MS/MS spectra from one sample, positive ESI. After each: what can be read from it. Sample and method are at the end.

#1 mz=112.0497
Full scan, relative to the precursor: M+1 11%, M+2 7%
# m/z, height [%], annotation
52.0177, 100, C3H2N+
95.0237, 100, C4H3N2O+
40.0187, 60, C2H2N+
94.0404, 40, 
42.0336, 36, C2H4N+
69.0432, 33, 
56.0479, 32, 
70.0302, 19, 
43.0294, 13, 
ID: Ion C4H6N3O+, likely [M+H]+ of C4H5N3O; structure open. tR 3.8 min. Energy setting: 20.

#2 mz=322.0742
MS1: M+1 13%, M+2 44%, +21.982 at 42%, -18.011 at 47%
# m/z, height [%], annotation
212.0533, 100, C9H10NO5+
84.0440, 85, C4H6NO+
56.0490, 75, C3H6N+
43.0175, 55, C2H3O+
194.0434, 55, C9H8NO4+
240.0472, 51, 
258.0584, 36, C10H12NO7+
145.0488, 36, C6H9O4+
148.0376, 32, C8H6NO2+
222.0378, 27, C10H8NO5+
ID: Ion C11H16NO10+, likely [M+H]+ of C11H15NO10; structure open. Likely class: Carboxylic acids and derivatives. tR 3.7 min. Energy setting: 20.
Candidates for C11H15NO10 [M+H]+, with the chance of each: O=C(O)CCC(NC(=O)CC(O)(CC(=O)O)C(=O)O)C(=O)O: 0.10; O=C(O)CCC(NC(=O)C(O)(CC(=O)O)CC(=O)O)C(=O)O: 0.07; not listed: 0.83

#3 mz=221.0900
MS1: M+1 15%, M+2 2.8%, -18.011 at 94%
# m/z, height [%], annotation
130.0644, 100, C9H8N+
158.0584, 74, C10H8NO+
132.0438, 64, C8H6NO+
175.0854, 45, C10H11N2O+
157.0746, 45, C10H9N2+
104.0475, 21, 
53.0377, 21, C4H5+
85.0281, 14, C4H5O2+
77.0381, 14, C6H5+
203.0796, 13, C11H11N2O2+
ID: Ion formula C11H13N2O3+; adduct and structure open. Likely class: Indoles and derivatives. tR 4.4 min. Energy setting: 20.

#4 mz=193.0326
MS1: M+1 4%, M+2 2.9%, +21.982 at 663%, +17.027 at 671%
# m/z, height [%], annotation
43.0180, 100, C2H3O+
68.9957, 87, C3HO2+
139.0003, 78, 
129.0174, 55, C5H5O4+
87.0067, 52, C3H3O3+
44.0203, 30, 
61.0102, 28, 
43.0251, 26, 
44.9986, 19, 
85.0290, 15, 
ID: Citric acid, O=C(O)CC(O)(CC(=O)O)C(=O)O or a close isomer (C6H8O7, [M+H]+). Likely class: Carboxylic acids and derivatives. tR 2.3 min. Energy setting: 20.
Candidates for C6H8O7 [M+H]+, with the chance of each: Citric acid, O=C(O)CC(O)(CC(=O)O)C(=O)O: 0.44; not listed: 0.56

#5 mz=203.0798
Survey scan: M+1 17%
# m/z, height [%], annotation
130.0642, 100, C9H8N+
157.0741, 89, C10H9N2+
203.0801, 48, C11H11N2O2+ precursor
158.0777, 20, 
51.0223, 20, C4H3+
53.0382, 18, C4H5+
185.0693, 12, C11H9N2O+
103.0518, 12, 
46.0652, 11, 
43.0177, 11, C2H3O+
ID: Ion formula C11H11N2O2+; adduct and structure open. tR 4.4 min. Energy setting: 20.

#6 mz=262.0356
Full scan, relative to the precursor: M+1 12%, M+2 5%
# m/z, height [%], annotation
136.0748, 100, C8H10NO+
216.0309, 79, C8H10NO4S+
119.0480, 15, C8H7O+
91.0531, 13, C7H7+
137.0784, 10, 
165.0539, 9, C9H9O3+
107.0483, 9, C7H7O+
43.0176, 8, C2H3O+
202.9986, 6, C7H7O5S+
217.0341, 5, 
ID: Ion formula C9H12NO6S+; adduct and structure open. Likely class: Carboxylic acids and derivatives. tR 4.4 min. Energy setting: 20.

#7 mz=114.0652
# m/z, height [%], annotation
42.0340, 100, C2H4N+
43.0291, 39, 
43.0370, 38, 
68.0304, 31, 
56.9419, 29, 
55.9338, 27, 
62.9989, 7, 
ID: Ion formula C4H8N3O+; adduct and structure open. tR 3.6 min. Energy setting: 20.
Candidates for C4H7N3O [M+H]+, with the chance of each: Creatinine, CN1CC(=O)NC1=N: 0.26; 5-methyl-2,5-dihydro-1H-1,2,4-triazin-6-one, CC1N=CNNC1=O: 0.04; not listed: 0.70

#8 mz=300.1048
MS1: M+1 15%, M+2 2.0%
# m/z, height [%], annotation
85.0280, 100, C4H5O2+
60.0804, 61, C3H10N+
300.1046, 39, C13H18NO7+ precursor
241.0317, 16, C10H9O7+
57.0323, 12, C3H5O+
139.0018, 12, 
44.0485, 9, C2H6N+
58.0645, 5, C3H8N+
57.0701, 3, 
45.0577, 3, 
ID: Ion C13H18NO7+, likely [M+H]+ of C13H17NO7; structure open. Likely class: Furans. tR 4.3 min. Energy setting: 20.
Candidates for C13H17NO7 [M+H]+, with the chance of each: C[N+](C)(C)CC(CC(=O)[O-])OC(=O)c1ccc(C(=O)O)o1 (in silico): 0.20; not listed: 0.80

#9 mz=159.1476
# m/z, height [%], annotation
43.0538, 100, C3H7+
70.0647, 67, C4H8N+
86.0956, 31, C5H12N+
57.0442, 27, C2H5N2+
43.0280, 25, 
56.0485, 25, C3H6N+
56.9415, 22, 
71.0488, 22, C4H7O+
41.0390, 20, C3H5+
55.0552, 20, 
ID: Ion C8H19N2O+, likely [M+H]+ of C8H18N2O; structure open. tR 2.8 min. Energy setting: 20.

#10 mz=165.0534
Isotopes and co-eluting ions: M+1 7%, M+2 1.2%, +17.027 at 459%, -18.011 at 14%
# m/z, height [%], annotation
53.0383, 100, C4H5+
51.0225, 95, C4H3+
95.0484, 35, C6H7O+
123.0446, 25, 
65.0378, 22, C5H5+
119.0474, 21, C8H7O+
137.0586, 18, C8H9O2+
81.0713, 16, 
55.0180, 15, C3H3O+
92.0644, 14, 
ID: Ion formula C9H9O3+; adduct and structure open. tR 3.1 min. Energy setting: 20.

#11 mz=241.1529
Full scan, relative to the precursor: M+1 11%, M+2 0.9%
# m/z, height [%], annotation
241.1530, 100, C12H21N2O3+ precursor
58.0649, 30, C3H8N+
42.0335, 5, C2H4N+
196.0953, 5, C10H14NO3+
128.1056, 2, C7H14NO+
213.1593, 2, 
152.1057, 2, C9H14NO+
59.0687, 2, 
84.0803, 1, C5H10N+
98.0962, 1, C6H12N+
ID: Ion formula C12H21N2O3+; adduct and structure open. Likely class: Carboxylic acids and derivatives. tR 3.8 min. Energy setting: 20.
Candidates, with the chance of each: N,N-dimethyl-prolyl-proline, C[N+]1(C)CCCC1C(=O)N1CCCC1C(=O)O as [M]+: 0.30; CN(C)CCC=CC(=O)N1CCCC1C(=O)O as [M+H]+ (in silico): 0.03; not listed: 0.67

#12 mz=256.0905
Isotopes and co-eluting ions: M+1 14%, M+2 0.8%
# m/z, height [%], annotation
196.0701, 100, C8H10N3O3+
256.0903, 95, C10H14N3O5+ precursor
210.0851, 88, C9H12N3O3+
164.0810, 37, C8H10N3O+
41.0388, 35, C3H5+
150.0645, 31, C7H8N3O+
45.0331, 29, C2H5O+
57.0698, 27, C4H9+
61.0279, 21, C2H5O2+
68.0506, 21, 
ID: Best ion formula, uncertain: C10H14N3O5+. Likely class: Carboxylic acids and derivatives. tR 3.2 min. Energy setting: 20.

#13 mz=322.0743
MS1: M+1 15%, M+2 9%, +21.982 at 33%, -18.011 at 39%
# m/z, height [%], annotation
56.0493, 100, C3H6N+
212.0538, 87, C9H10NO5+
194.0437, 77, C9H8NO4+
84.0439, 64, C4H6NO+
258.0581, 43, C10H12NO7+
240.0487, 34, C10H10NO6+
43.0178, 27, C2H3O+
222.0404, 23, 
156.0276, 21, C6H6NO4+
176.0335, 20, C9H6NO3+
ID: Ion C11H16NO10+, likely [M+H]+ of C11H15NO10; structure open. Likely class: Carboxylic acids and derivatives. tR 3.2 min. Energy setting: 20.
Candidates for C11H15NO10 [M+H]+, with the chance of each: O=C(O)CCC(NC(=O)CC(O)(CC(=O)O)C(=O)O)C(=O)O: 0.10; O=C(O)CCC(NC(=O)C(O)(CC(=O)O)CC(=O)O)C(=O)O: 0.07; not listed: 0.83

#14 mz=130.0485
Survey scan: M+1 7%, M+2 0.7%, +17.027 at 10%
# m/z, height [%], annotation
84.0433, 100, C4H6NO+
56.0491, 53, C3H6N+
43.0546, 45, C3H7+
69.9999, 28, 
84.0535, 20, 
71.9594, 6, 
ID: Ion formula C5H8NO3+; adduct and structure open. Likely class: Carboxylic acids and derivatives. tR 2.4 min. Energy setting: 20.
Candidates for C5H7NO3 [M+H]+, with the chance of each: Pyroglutamic acid, O=C1CCC(C(=O)O)N1: 0.45; 1-pyrroline-3-hydroxy-5-carboxylic acid, O=C(O)C1CC(O)C=N1: 0.04; not listed: 0.51

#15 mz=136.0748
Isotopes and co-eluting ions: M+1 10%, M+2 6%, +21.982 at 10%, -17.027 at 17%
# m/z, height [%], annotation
91.0543, 100, C7H7+
54.0338, 85, C3H4N+
92.0557, 57, 
65.0403, 52, 
136.0738, 52, C8H10NO+ precursor
51.0234, 45, C4H3+
40.0311, 39, 
91.0650, 28, 
116.0586, 9, 
130.8685, 9, 
ID: Ion formula C8H10NO+; adduct and structure open. tR 4.1 min. Energy setting: 20.

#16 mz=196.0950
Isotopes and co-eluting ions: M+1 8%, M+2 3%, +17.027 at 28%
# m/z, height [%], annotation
55.0540, 100, C4H7+
60.0517, 22, 
59.0493, 18, C3H7O+
125.0694, 15, 
43.0178, 13, C2H3O+
101.0566, 6, 
ID: Ion formula C10H14NO3+; adduct and structure open. tR 4.1 min. Energy setting: 20.

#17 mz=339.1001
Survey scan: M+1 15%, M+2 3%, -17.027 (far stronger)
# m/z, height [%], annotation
221.0184, 100, C9H5N2O5+
45.0336, 92, C2H5O+
189.1204, 91, 
212.0526, 89, 
85.0275, 85, C4H5O2+
219.0761, 85, 
43.0412, 82, 
110.0317, 80, 
163.0735, 78, C10H11O2+
138.0167, 74, C6H4NO3+
ID: Ion formula C11H19N2O10+; adduct and structure open. This ion alone may not settle the call. tR 3.4 min. Energy setting: 20.

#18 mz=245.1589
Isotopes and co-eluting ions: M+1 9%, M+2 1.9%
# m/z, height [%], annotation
70.0649, 100, C4H8N+
71.0598, 95, C3H7N2+
158.0804, 82, C7H12NO3+
245.1588, 78, C10H21N4O3+ precursor
56.0489, 54, C3H6N+
175.1068, 50, C7H15N2O3+
116.0705, 39, C5H10NO2+
57.0445, 37, C2H5N2+
44.0494, 35, C2H6N+
172.1069, 26, C7H14N3O2+
ID: Ion C10H21N4O3+, likely [M+H]+ of C10H20N4O3; structure open. Likely class: Carboxylic acids and derivatives. tR 4.1 min. Energy setting: 20.
Candidates for C10H20N4O3 [M+H]+, with the chance of each: CN=C(NC)NCCCC(NC(C)=O)C(=O)O (in silico): 0.22; not listed: 0.78

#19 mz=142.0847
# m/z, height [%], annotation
70.0640, 100, C4H8N+
69.0557, 63, 
55.0530, 60, C4H7+
67.0542, 52, C5H7+
55.0365, 43, 
ID: Ion formula C7H12NO2+; adduct and structure open. May be an in-source fragment. tR 4.2 min. Energy setting: 20.

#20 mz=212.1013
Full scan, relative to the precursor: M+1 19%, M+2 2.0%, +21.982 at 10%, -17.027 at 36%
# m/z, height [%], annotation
166.0963, 100, C8H12N3O+
70.0646, 59, C4H8N+
44.0489, 56, C2H6N+
167.0974, 35, 
195.0735, 30, 
44.0559, 21, 
151.0153, 21, 
44.0130, 20, CH2NO+
43.0174, 19, C2H3O+
42.0346, 18, 
ID: Ion formula C9H14N3O3+; adduct and structure open. tR 4.5 min. Energy setting: 20.

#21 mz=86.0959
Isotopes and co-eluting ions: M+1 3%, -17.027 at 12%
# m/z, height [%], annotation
69.0694, 100, C5H9+
43.0537, 56, C3H7+
86.0950, 39, C5H12N+ precursor
41.0380, 31, C3H5+
44.0569, 27, 
ID: Ion formula C5H12N+; adduct and structure open. tR 2.9 min. Energy setting: 20.

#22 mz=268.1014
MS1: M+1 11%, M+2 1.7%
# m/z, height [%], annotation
136.0609, 100, C5H6N5+ protonated adenine
119.0337, 17, 
57.0327, 7, C3H5O+
268.1020, 5, C10H14N5O4+ precursor
137.0621, 5, 
55.0178, 4, C3H3O+
ID: Level 2: Adenosine | C10H13N5O4 | [M+H]+ | Nc1ncnc2c1ncn2C1OC(CO)C(O)C1O. Belongs to Purine nucleosides. tR 4.6 min. Energy setting: 20.

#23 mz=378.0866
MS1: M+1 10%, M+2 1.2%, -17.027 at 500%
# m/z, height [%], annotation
210.0608, 100, C7H8N5O3+
187.0703, 91, 
43.0176, 58, C2H3O+
68.9948, 52, 
157.0130, 49, 
175.0278, 42, 
56.0488, 37, C3H6N+
258.1216, 33, 
167.0549, 31, C6H7N4O2+
168.0641, 31, 
ID: Ion formula C12H12N9O6+; adduct and structure open. This ion alone may not settle the call. tR 2.3 min. Energy setting: 20.

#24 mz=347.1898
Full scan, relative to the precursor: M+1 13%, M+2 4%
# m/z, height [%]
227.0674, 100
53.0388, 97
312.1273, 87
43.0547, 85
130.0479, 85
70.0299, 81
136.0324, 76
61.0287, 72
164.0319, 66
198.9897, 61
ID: No confident match or formula. tR 4.1 min. Energy setting: 20.

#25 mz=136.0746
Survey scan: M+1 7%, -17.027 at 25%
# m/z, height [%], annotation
65.0377, 100, C5H5+
91.0530, 86, C7H7+
53.0382, 83, C4H5+
51.0224, 66, C4H3+
55.0174, 39, C3H3O+
53.0134, 29, 
42.0327, 27, C2H4N+
66.0453, 23, 
94.0632, 23, 
67.0516, 21, 
ID: Ion formula C8H10NO+; adduct and structure open. tR 3.1 min. Energy setting: 20.

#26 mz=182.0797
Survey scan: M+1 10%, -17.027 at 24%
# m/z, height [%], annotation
51.0231, 100, C4H3+
136.0751, 80, C8H10NO+
91.0534, 60, C7H7+
53.0376, 54, C4H5+
123.0436, 47, C7H7O2+
147.0441, 45, 
65.0386, 35, C5H5+
95.0476, 28, C6H7O+
64.0514, 21, 
55.0169, 18, C3H3O+
ID: Ion C9H12NO3+, likely [M+H]+ of C9H11NO3; structure open. Likely class: Carboxylic acids and derivatives. tR 2.9 min. Energy setting: 20.
Candidates for C9H11NO3 [M+H]+, with the chance of each: Tyrosine, NC(Cc1ccc(O)cc1)C(=O)O: 0.35; not listed: 0.65

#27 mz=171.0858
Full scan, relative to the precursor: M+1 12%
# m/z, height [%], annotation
156.0634, 100, C5H8N4O2+•
43.0288, 90, 
42.0337, 24, C2H4N+
53.0133, 21, C2HN2+
59.0598, 20, C2H7N2+
58.0520, 19, 
45.0452, 14, 
55.0413, 13, 
57.0440, 12, C2H5N2+
171.0893, 12, 
ID: Ion formula C6H11N4O2+; adduct and structure open. Likely class: Diazines. tR 4.3 min. Energy setting: 20.

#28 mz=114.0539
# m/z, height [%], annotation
70.0640, 100, C4H8N+
40.0167, 30, 
71.0688, 25, 
40.9859, 24, 
44.9565, 22, 
41.0382, 16, C3H5+
107.0594, 6, 
ID: Ion formula C5H8NO2+; adduct and structure open. tR 2.8 min. Energy setting: 20.

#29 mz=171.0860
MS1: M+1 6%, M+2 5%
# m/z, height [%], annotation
43.0287, 100, 
156.0634, 72, C5H8N4O2+•
171.0867, 57, C6H11N4O2+ precursor
155.0554, 24, C5H7N4O2+
58.0512, 23, 
157.0642, 22, 
57.0434, 20, C2H5N2+
55.0183, 20, C3H3O+
58.0692, 19, 
84.0545, 16, C3H6N3+
ID: Ion formula C6H11N4O2+; adduct and structure open. tR 2.9 min. Energy setting: 20.

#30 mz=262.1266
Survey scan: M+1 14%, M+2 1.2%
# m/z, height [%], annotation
60.0807, 100, C3H10N+
85.0279, 72, C4H5O2+
59.0730, 54, 
58.0649, 39, C3H8N+
262.1264, 27, C11H20NO6+ precursor
218.1379, 12, C10H20NO4+
43.0175, 10, C2H3O+
203.0518, 10, 
57.0329, 7, C3H5O+
44.0488, 7, C2H6N+
ID: Lipid: CAR 4:1;O2 (C11H19NO6, [M+H]+). Only the carbons, unsaturation and extra oxygens of the chain are known. tR 2.9 min. Energy setting: 20.

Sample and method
Species: Homo sapiens
MS platform: Bruker TIMS tof MS
Study design: Evaluates filter aided sample preparation (FASP) as a way to isolate both protein and metabolite fractions from one urine sample. Metabolite profiles of FASP filtrate and FASP residue (concentrate) are compared with untreated raw urine by LC-MS.
Extract: FASP residue (concentrate)
Material: urine
Run details: chromatography: Reversed phase; Bruker Intensity Solo 1.8 C18-2 (2.1 × 100 mm 1.8 μm 90 Å)
Dataset: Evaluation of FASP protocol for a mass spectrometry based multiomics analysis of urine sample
